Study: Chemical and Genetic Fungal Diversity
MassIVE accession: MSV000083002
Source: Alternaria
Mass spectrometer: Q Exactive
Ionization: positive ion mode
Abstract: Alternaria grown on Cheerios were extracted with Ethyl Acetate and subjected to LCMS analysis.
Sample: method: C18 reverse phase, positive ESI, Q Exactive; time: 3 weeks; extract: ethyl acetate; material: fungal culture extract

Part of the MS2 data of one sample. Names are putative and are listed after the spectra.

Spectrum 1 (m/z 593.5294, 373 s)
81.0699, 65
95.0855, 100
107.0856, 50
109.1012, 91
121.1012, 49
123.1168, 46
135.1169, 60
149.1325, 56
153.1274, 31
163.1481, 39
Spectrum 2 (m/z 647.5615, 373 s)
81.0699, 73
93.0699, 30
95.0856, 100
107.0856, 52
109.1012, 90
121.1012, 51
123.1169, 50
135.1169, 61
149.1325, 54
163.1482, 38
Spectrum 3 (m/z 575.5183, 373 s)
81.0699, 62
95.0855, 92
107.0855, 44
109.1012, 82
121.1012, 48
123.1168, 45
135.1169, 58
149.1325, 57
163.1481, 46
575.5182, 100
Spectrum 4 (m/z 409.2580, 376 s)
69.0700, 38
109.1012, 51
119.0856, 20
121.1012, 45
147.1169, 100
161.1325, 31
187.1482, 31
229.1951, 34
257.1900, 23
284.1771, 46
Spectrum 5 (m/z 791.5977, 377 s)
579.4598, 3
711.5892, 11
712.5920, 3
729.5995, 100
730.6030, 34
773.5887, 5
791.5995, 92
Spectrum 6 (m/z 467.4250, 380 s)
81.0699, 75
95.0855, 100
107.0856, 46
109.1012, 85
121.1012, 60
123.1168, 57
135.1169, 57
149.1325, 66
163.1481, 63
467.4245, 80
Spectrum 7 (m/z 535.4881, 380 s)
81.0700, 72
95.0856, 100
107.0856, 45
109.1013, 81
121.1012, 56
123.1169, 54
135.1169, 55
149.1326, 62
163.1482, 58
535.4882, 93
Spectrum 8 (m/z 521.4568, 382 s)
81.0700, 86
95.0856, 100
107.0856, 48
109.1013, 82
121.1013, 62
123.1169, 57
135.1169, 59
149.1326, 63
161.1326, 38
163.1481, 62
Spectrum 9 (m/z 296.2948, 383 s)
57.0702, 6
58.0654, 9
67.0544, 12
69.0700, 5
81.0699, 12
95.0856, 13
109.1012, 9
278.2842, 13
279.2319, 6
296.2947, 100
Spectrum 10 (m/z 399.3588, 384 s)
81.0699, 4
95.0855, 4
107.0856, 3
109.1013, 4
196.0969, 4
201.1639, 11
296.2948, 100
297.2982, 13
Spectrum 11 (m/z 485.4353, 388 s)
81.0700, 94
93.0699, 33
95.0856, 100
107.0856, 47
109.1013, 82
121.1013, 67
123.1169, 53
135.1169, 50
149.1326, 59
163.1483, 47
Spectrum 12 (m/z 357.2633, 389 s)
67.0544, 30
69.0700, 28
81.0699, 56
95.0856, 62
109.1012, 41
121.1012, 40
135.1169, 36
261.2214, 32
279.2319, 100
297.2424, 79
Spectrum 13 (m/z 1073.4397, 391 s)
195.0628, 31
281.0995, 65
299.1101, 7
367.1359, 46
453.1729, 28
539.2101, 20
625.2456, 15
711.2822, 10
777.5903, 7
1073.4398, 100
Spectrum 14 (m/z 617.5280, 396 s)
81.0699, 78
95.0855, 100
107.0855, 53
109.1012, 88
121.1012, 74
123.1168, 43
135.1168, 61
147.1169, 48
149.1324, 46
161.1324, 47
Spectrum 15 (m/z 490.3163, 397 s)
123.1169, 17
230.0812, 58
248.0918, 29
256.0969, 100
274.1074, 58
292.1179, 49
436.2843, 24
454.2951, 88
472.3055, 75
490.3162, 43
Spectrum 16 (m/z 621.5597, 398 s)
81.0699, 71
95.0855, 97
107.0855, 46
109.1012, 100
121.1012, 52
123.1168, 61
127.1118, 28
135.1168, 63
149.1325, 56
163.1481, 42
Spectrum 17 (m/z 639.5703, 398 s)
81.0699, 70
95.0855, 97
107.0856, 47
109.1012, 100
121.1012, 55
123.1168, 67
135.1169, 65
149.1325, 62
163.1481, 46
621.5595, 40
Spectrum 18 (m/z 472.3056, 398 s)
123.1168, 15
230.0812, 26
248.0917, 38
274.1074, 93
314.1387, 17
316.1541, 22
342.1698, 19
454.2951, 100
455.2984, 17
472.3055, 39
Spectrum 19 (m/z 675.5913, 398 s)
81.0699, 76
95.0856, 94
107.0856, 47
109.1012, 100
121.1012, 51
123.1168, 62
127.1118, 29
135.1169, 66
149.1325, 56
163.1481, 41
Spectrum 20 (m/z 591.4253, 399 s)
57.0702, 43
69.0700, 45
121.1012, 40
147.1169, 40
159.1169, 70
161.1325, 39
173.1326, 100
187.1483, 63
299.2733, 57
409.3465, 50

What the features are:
1 (593.5294): Tentative composition C41H69O2+.
Fragment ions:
- 81.0699 C6H9+
- 95.0855 C7H11+
- 107.0856 C8H11+
- 109.1012 C8H13+
- 149.1325 C11H17+
- 153.1274 C10H17O+
- 163.1481 C12H19+
2 (647.5615): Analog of DG 36:2; mass difference +26.0157, +C2H2. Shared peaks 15, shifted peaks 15. That gives C41H74O5 ([M+H]+). Treat the relationship as a lead only.
Fragment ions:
- 81.0699 C6H9+
- 93.0699 C7H9+
- 95.0856 C7H11+
- 107.0856 C8H11+
- 109.1012 C8H13+
- 149.1325 C11H17+
- 163.1482 C12H19+
3 (575.5183): Tentative composition C41H67O+.
Fragment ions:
- 81.0699 C6H9+
- 95.0855 C7H11+
- 107.0855 C8H11+
- 109.1012 C8H13+
- 149.1325 C11H17+
- 163.1481 C12H19+
- 575.5182 C41H67O+ (precursor)
4 (409.2580): Likely formula C23H36O6 ([M+H]+, ion C23H37O6+).
Fragment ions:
- 69.0700 C5H9+
- 109.1012 C8H13+
- 119.0856 C9H11+
- 161.1325 C12H17+
- 187.1482 C14H19+
- 229.1951 C17H25+
- 257.1900 C18H25O+
5 (791.5977): Unassigned.
6 (467.4250): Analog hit: Protopanaxadiol | CC(C)=CCCC(C)(O)C1CCC2(C)C1C(O)CC1C3(C)CCC(O)C(C)(C)C3CCC12C | [M+H-2H2O]+ | delta +42.0470 | +C3H6. 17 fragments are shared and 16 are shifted. Ion formula C33H55O+. The link is tentative.
Fragment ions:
- 81.0699 C6H9+
- 95.0855 C7H11+
- 107.0856 C8H11+
- 109.1012 C8H13+
- 149.1325 C11H17+
- 163.1481 C12H19+
- 467.4245 C33H55O+ (precursor)
7 (535.4881): Formula only (level 4): ion C38H63O+; adduct uncertain.
Fragment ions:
- 81.0700 C6H9+
- 95.0856 C7H11+
- 107.0856 C8H11+
- 109.1013 C8H13+
- 149.1326 C11H17+
- 163.1482 C12H19+
- 535.4882 C38H63O+ (precursor)
8 (521.4568): Tentative composition C33H61O4+.
Fragment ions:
- 81.0700 C6H9+
- 95.0856 C7H11+
- 107.0856 C8H11+
- 109.1013 C8H13+
- 149.1326 C11H17+
- 161.1326 C12H17+
- 163.1481 C12H19+
9 (296.2948): The ion is C19H38NO+. May be an in-source fragment of 10.
Fragment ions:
- 57.0702 C4H9+
- 58.0654 C3H8N+
- 67.0544 C5H7+
- 69.0700 C5H9+
- 81.0699 C6H9+
- 95.0856 C7H11+
- 109.1012 C8H13+
- 278.2842 C19H36N+ loss of H2O
- 296.2947 C19H38NO+ (precursor)
10 (399.3588): Likely formula C23H46N2O3 ([M+H]+, ion C23H47N2O3+).
Fragment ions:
- 201.1639 C15H21+
- 296.2948 C19H38NO+
Structure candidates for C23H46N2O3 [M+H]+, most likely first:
- pendecamaine, CCCCCCCCCCCCCCCC(=O)NCCC[N+](C)(C)CC(=O)[O-], p=0.30
- something else, p=0.70
11 (485.4353): The ion is C33H57O2+.
Fragment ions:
- 81.0700 C6H9+
- 93.0699 C7H9+
- 95.0856 C7H11+
- 107.0856 C8H11+
- 109.1013 C8H13+
- 149.1326 C11H17+
- 163.1483 C12H19+
12 (357.2633): The ion is C20H37O5+.
Fragment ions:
- 67.0544 C5H7+
- 69.0700 C5H9+
- 81.0699 C6H9+
- 95.0856 C7H11+
- 109.1012 C8H13+
- 261.2214 C18H29O+ loss of C2H8O4
- 279.2319 C18H31O2+ loss of C2H6O3
- 297.2424 C18H33O3+ loss of C2H4O2
13 (1073.4397): Likely formula C48H74O25 ([M+Na]+, ion C48H74NaO25+). Likely class: Carboxylic acids and derivatives.
Fragment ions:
- 195.0628 C8H12NaO4+
- 281.0995 C12H18NaO6+
- 299.1101 C12H20NaO7+
- 367.1359 C16H24NaO8+
- 453.1729 C20H30NaO10+
- 625.2456 C28H42NaO14+
- 711.2822 C32H48NaO16+
- 1073.4398 C48H74NaO25+ (precursor)
Structure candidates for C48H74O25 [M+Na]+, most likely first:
- CC(O)CC(=O)OC(C)CC(=O)OC(C)CC(=O)OC(C)CC(=O)OC(C)CC(=O)OC(C)CC(=O)OC(C)CC(=O)OC(C)CC(=O)OC(C)CC(=O)OC(C)CC(=O)OC(C)CC(=O)OC(C)CC(=O)O (in silico), p=0.22
- something else, p=0.78
14 (617.5280): Level 4: C43H69O2+.
Fragment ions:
- 81.0699 C6H9+
- 95.0855 C7H11+
- 107.0855 C8H11+
- 109.1012 C8H13+
- 149.1324 C11H17+
- 161.1324 C12H17+
15 (490.3163): C28H43NO6, [M+H]+, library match (level 2). SMILES C1(c2c(O)c(C3(O)CCC(=O)CC3O)cn(C)c2=O)CCC(C)C(C(C)=CC(C)CC(C)CC)O1.
Fragment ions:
- 230.0812 C13H12NO3+
- 248.0918 C13H14NO4+
- 256.0969 C15H14NO3+
- 274.1074 C15H16NO4+
- 292.1179 C15H18NO5+
- 436.2843 C28H38NO3+ loss of 3 H2O
- 454.2951 C28H40NO4+ loss of 2 H2O
- 472.3055 C28H42NO5+ loss of H2O
- 490.3162 C28H44NO6+ (precursor)
16 (621.5597): Level 4: C43H73O2+. May be an in-source fragment of 17.
Fragment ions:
- 81.0699 C6H9+
- 95.0855 C7H11+
- 107.0855 C8H11+
- 109.1012 C8H13+
- 127.1118 C8H15O+
- 149.1325 C11H17+
- 163.1481 C12H19+
17 (639.5703): Formula only (level 4): C43H74O3, [M+H]+.
Fragment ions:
- 81.0699 C6H9+
- 95.0855 C7H11+
- 107.0856 C8H11+
- 109.1012 C8H13+
- 149.1325 C11H17+
- 163.1481 C12H19+
- 621.5595 C43H73O2+ loss of H2O
18 (472.3056): The ion is C28H42NO5+. Likely class: Prenol lipids. Co-elutes with 15, which gives this ion as a fragment: possibly formed in the source.
Fragment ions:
- 230.0812 C13H12NO3+
- 248.0917 C13H14NO4+
- 274.1074 C15H16NO4+
- 314.1387 C18H20NO4+
- 316.1541 C18H22NO4+
- 342.1698 C20H24NO4+
- 454.2951 C28H40NO4+ loss of H2O
- 472.3055 C28H42NO5+ (precursor)
19 (675.5913): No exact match. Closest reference: DG 36:2 ([M+H]+ 621.5453), shifted by +54.0470 (+C4H6). (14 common, 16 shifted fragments) Likely C43H78O5, observed as [M+H]+. The formula is firmer than the structure.
Fragment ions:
- 81.0699 C6H9+
- 95.0856 C7H11+
- 107.0856 C8H11+
- 109.1012 C8H13+
- 149.1325 C11H17+
- 163.1481 C12H19+
20 (591.4253): The ion is C35H59O7+.
Fragment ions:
- 57.0702 C4H9+
- 69.0700 C5H9+
- 159.1169 C12H15+
- 161.1325 C12H17+
- 173.1326 C13H17+
- 187.1483 C14H19+
- 299.2733 C22H35+
- 409.3465 C29H45O+
